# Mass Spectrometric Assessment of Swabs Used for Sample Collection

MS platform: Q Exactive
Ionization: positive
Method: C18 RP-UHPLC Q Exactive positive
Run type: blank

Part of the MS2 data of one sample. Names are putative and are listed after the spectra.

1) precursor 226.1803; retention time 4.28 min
≤ 10 %: m/z 69.070 [C5H9+],93.070 [C7H9+],173.132 [C13H17+ loss of 2 H2O + NH3],198.185 [C12H24NO+ loss of CO]
10–30 %: m/z 67.055 [C5H7+],97.101 [C7H13+],121.101 [C9H13+]
> 30 %: m/z 81.070 [C6H9+],83.086 [C6H11+],95.086 [C7H11+],107.086 [C8H11+],163.148 [C12H19+ loss of CH5NO2],180.175 [C12H22N+ loss of CH2O2],226.181 [C13H24NO2+ precursor]
2) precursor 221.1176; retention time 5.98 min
≤ 10 %: m/z 90.977,102.971,120.981,148.048,203.107 [C13H15O2+ loss of H2O]
> 30 %: m/z 57.070 [C4H9+],84.960,147.044 [C9H7O2+ loss of C4H10O],165.055 [C9H9O3+ loss of C4H8]
3) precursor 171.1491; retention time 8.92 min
≤ 10 %: m/z 55.055 [C4H7+],80.932,88.908,129.934,139.968,148.943
10–30 %: m/z 83.086 [C6H11+ loss of C3H8N2O],121.958,130.959,147.945
> 30 %: m/z 72.045 [C3H6NO+ loss of C6H13N],89.071 [C3H9N2O+ loss of C6H10],148.969,171.150 [C9H19N2O+ precursor]
4) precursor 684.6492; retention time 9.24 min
≤ 10 %: m/z 57.034 [C3H5O+],80.899,91.931,117.091 [C6H13O2+],263.205,402.900,452.183
10–30 %: m/z 87.044 [C4H7O2+],264.268 [C18H34N+],300.290 [C18H38NO2+],666.641 [C42H84NO4+ loss of H2O]
> 30 %: m/z 59.050 [C3H7O+],60.045 [C2H6NO+],282.279 [C18H36NO+]

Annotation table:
1 (226.1803): Ion formula C13H24NO2+; adduct and structure open.
2 (221.1176): Ion C13H17O3+, likely [M+H]+ of C13H16O3; structure open. Class: Cinnamic acids and derivatives.
Chance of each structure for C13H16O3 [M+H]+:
3-(3-tert-butyl-4-hydroxyphenyl)prop-2-enoic acid, CC(C)(C)c1cc(C=CC(=O)O)ccc1O, p=0.41
3-(4-butoxyphenyl)prop-2-enoic acid, CCCCOc1ccc(C=CC(=O)O)cc1, p=0.06
3-(5-tert-butyl-2-hydroxyphenyl)prop-2-enoic acid, CC(C)(C)c1ccc(O)c(C=CC(=O)O)c1, p=0.05
3-[4-(2-methylpropoxy)phenyl]prop-2-enoic acid, CC(C)COc1ccc(C=CC(=O)O)cc1, p=0.04
other, p=0.44
3 (171.1491): Ion C9H19N2O+, likely [M+H]+ of C9H18N2O; structure open.
Chance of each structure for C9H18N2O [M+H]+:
3-Cyclohexyl-1,1-dimethylurea, CN(C)C(=O)NC1CCCCC1, p=0.30
other, p=0.70
4 (684.6492): Ion C42H86NO5+, likely [M+H]+ of C42H85NO5; structure open. Class: Sphingolipids.
